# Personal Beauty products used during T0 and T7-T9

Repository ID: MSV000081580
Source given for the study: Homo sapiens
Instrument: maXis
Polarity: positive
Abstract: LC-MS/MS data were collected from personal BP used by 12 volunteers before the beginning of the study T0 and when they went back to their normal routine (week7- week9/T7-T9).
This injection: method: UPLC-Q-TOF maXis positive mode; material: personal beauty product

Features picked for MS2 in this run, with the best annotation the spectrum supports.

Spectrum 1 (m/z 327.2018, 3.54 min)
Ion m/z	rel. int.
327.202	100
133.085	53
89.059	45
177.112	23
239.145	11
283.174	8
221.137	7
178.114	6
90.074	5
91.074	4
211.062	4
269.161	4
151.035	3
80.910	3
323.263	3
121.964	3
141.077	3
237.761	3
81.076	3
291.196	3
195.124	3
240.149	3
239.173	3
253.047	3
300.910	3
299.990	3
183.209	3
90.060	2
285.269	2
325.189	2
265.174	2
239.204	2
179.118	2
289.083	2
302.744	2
heptaethylene glycol, OCCOCCOCCOCCOCCOCCOCCO or a close isomer (C14H30O8, [M+H]+).
Structure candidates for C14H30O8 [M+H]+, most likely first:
- 0.46 heptaethylene glycol, OCCOCCOCCOCCOCCOCCOCCO
- 0.54 other
Peak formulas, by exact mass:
- 327.202 C14H31O8+ (precursor)
- 283.174 C12H27O7+
- 269.161 C11H25O7+
- 221.137 C10H21O5+
- 195.124 C8H19O5+
- 177.112 C8H17O4+
- 133.085 C6H13O3+
- 91.074 C4H11O2+
- 89.059 C4H9O2+

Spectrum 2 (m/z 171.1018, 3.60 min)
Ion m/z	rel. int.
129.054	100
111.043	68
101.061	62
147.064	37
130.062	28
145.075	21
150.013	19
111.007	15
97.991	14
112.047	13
Ion formula C9H15O3+; adduct and structure open.
Peak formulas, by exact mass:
- 129.054 C6H9O3+
- 111.043 C6H7O2+
- 101.061 C5H9O2+

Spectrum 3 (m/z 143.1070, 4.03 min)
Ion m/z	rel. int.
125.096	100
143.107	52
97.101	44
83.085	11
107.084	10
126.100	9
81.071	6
Ion C8H15O2+, likely [M+H]+ of C8H14O2; structure open.
Structure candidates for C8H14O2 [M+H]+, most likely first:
- 0.38 CCCC1CCCC(=O)O1
- 0.12 gamma-Octanolactone, CCCCC1CCC(=O)O1
- 0.50 other
Peak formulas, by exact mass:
- 143.107 C8H15O2+ (precursor)
- 125.096 C8H13O+
- 107.084 C8H11+
- 97.101 C7H13+
- 83.085 C6H11+
- 81.071 C6H9+

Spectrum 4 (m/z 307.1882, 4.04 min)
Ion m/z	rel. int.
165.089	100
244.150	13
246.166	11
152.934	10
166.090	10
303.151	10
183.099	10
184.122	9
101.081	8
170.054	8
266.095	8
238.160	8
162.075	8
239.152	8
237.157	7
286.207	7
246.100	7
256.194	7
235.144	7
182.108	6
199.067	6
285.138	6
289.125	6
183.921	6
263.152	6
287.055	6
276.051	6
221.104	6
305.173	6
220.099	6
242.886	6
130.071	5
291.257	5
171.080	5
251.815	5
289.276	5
Ion C16H28NaO4+, likely [2M+Na]+ of C8H14O2; structure open. Class: Lactones. Another ion of the same compound would help confirm this.
Peak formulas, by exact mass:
- 183.099 C8H16NaO3+
- 165.089 C8H14NaO2+

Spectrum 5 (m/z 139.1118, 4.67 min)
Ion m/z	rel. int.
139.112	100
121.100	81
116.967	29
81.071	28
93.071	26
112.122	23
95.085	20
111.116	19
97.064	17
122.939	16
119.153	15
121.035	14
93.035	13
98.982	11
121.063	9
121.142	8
Ion formula C9H15O+; adduct and structure open. May be an in-source fragment.
Peak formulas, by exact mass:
- 139.112 C9H15O+ (precursor)
- 121.100 C9H13+
- 111.116 C8H15+
- 97.064 C6H9O+
- 95.085 C7H11+
- 93.071 C7H9+

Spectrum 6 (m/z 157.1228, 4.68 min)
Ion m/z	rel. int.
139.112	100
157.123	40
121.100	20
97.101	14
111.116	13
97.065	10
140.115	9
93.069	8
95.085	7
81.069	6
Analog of gamma-Decalactone (CCCCCCC1CCC(=O)O1); mass difference -14.0157, -CH2. That gives C9H16O2 ([M+H]+). Likely change: one CH2 fewer (demethylated form or lower homolog). The link is tentative.
Peak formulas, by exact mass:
- 157.123 C9H17O2+ (precursor)
- 139.112 C9H15O+
- 121.100 C9H13+
- 111.116 C8H15+
- 97.101 C7H13+
- 97.065 C6H9O+
- 95.085 C7H11+
- 93.069 C7H9+
- 81.069 C6H9+

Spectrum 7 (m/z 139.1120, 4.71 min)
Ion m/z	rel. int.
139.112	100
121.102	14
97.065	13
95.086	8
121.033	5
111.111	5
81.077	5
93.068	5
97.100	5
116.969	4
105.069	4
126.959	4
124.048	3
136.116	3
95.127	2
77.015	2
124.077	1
Ion formula C9H15O+; adduct and structure open. May be an in-source fragment.
Peak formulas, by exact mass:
- 139.112 C9H15O+ (precursor)
- 121.102 C9H13+
- 105.069 C8H9+
- 97.100 C7H13+
- 97.065 C6H9O+
- 95.086 C7H11+

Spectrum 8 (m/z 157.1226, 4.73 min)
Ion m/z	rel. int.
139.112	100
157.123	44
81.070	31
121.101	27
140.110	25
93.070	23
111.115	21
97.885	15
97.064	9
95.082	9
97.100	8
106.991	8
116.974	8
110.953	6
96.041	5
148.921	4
Ion C9H17O2+, likely [M+H]+ of C9H16O2; structure open. Class: Lactones.
Structure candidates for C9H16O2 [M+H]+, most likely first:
- 0.25 Delta-nonalactone, CCCCC1CCCC(=O)O1
- 0.07 -Nonanolactone, CCCCCC1CCC(=O)O1
- 0.06 3-Methyl-4-octanolide, CCCCC1OC(=O)CC1C
- 0.62 other
Peak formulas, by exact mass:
- 157.123 C9H17O2+ (precursor)
- 139.112 C9H15O+
- 121.101 C9H13+
- 97.100 C7H13+
- 97.064 C6H9O+
- 93.070 C7H9+
- 81.070 C6H9+

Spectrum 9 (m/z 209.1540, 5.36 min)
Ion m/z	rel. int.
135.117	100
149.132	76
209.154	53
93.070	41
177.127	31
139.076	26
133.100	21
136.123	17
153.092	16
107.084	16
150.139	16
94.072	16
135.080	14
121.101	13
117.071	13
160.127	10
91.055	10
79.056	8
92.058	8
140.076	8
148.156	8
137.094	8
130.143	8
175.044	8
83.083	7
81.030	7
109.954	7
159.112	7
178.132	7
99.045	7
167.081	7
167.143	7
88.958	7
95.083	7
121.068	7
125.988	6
Ion formula C13H21O2+; adduct and structure open.
Peak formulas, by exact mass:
- 209.154 C13H21O2+ (precursor)
- 177.127 C12H17O+
- 167.143 C11H19O+
- 153.092 C9H13O2+
- 149.132 C11H17+
- 139.076 C8H11O2+
- 135.117 C10H15+
- 135.080 C9H11O+
- 133.100 C10H13+
- 121.101 C9H13+
- 107.084 C8H11+
- 99.045 C5H7O2+
- 93.070 C7H9+
- 91.055 C7H7+

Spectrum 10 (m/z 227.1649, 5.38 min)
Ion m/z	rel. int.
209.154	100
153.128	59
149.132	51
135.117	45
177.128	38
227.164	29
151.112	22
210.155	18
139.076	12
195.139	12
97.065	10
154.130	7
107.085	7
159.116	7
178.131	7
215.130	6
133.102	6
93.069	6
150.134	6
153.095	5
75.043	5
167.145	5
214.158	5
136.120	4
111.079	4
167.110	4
Ion formula C13H23O3+; adduct and structure open.
Peak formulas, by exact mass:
- 227.164 C13H23O3+ (precursor)
- 209.154 C13H21O2+
- 195.139 C12H19O2+
- 177.128 C12H17O+
- 159.116 C12H15+
- 153.128 C10H17O+
- 151.112 C10H15O+
- 149.132 C11H17+
- 139.076 C8H11O2+
- 135.117 C10H15+
- 133.102 C10H13+
- 107.085 C8H11+
- 97.065 C6H9O+
- 93.069 C7H9+
- 75.043 C3H7O2+

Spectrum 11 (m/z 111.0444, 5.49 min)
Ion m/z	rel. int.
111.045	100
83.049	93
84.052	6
Ion C6H7O2+, likely [M+H]+ of C6H6O2; structure open.
Structure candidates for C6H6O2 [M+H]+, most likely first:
- 0.11 5-Methylfurfural, Cc1ccc(C=O)o1
- 0.89 other
Peak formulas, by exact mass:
- 111.045 C6H7O2+ (precursor)
- 83.049 C5H7O+

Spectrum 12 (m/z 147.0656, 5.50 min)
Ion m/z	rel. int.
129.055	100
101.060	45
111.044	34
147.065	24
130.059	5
Ion formula C6H11O4+; adduct and structure open. Class: Fatty Acyls.
Peak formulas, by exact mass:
- 147.065 C6H11O4+ (precursor)
- 129.055 C6H9O3+
- 111.044 C6H7O2+
- 101.060 C5H9O2+

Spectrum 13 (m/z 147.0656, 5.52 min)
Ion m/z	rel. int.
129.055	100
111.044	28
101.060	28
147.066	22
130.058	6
Ion formula C6H11O4+; adduct and structure open.
Peak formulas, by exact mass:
- 147.066 C6H11O4+ (precursor)
- 129.055 C6H9O3+
- 111.044 C6H7O2+
- 101.060 C5H9O2+

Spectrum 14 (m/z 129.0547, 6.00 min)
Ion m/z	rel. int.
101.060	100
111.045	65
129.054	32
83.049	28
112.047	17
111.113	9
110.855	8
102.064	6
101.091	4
Ion formula C6H9O3+; adduct and structure open.
Peak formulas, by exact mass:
- 129.054 C6H9O3+ (precursor)
- 111.045 C6H7O2+
- 101.060 C5H9O2+
- 83.049 C5H7O+

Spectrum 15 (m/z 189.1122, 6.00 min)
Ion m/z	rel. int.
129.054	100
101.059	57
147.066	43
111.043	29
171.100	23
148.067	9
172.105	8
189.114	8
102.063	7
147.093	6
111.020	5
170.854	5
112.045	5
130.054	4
Ion C9H17O4+, likely [M+H]+ of C9H16O4; structure open. Class: Fatty Acyls.
Structure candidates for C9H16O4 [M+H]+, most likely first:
- 0.23 6-oxo-6-propoxyhexanoic acid, CCCOC(=O)CCCCC(=O)O
- 0.06 propyl 2,3-dihydroxy-4-methylpent-3-enoate, CCCOC(=O)C(O)C(O)=C(C)C
- 0.71 other
Peak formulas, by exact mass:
- 189.114 C9H17O4+ (precursor)
- 171.100 C9H15O3+
- 147.066 C6H11O4+
- 129.054 C6H9O3+
- 111.043 C6H7O2+
- 101.059 C5H9O2+

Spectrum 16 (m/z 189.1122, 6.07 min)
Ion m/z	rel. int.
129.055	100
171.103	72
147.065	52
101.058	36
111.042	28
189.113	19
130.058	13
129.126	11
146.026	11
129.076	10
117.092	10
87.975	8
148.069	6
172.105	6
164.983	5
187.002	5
Ion C9H17O4+, likely [M+H]+ of C9H16O4; structure open.
Structure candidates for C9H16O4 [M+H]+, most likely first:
- 0.11 6-oxo-6-propoxyhexanoic acid, CCCOC(=O)CCCCC(=O)O
- 0.89 other
Peak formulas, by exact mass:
- 189.113 C9H17O4+ (precursor)
- 171.103 C9H15O3+
- 147.065 C6H11O4+
- 129.055 C6H9O3+
- 117.092 C6H13O2+
- 101.058 C5H9O2+

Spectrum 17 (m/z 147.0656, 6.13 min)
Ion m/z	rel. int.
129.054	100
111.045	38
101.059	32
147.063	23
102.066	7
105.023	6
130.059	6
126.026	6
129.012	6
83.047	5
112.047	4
Ion formula C6H11O4+; adduct and structure open. Class: Fatty Acyls.
Peak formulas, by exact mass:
- 147.063 C6H11O4+ (precursor)
- 129.054 C6H9O3+
- 111.045 C6H7O2+
- 101.059 C5H9O2+

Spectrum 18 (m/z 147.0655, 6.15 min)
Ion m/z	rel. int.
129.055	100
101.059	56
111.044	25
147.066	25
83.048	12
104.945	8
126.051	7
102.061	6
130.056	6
Ion formula C6H11O4+; adduct and structure open.
Peak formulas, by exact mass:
- 147.066 C6H11O4+ (precursor)
- 129.055 C6H9O3+
- 111.044 C6H7O2+
- 101.059 C5H9O2+
- 83.048 C5H7O+
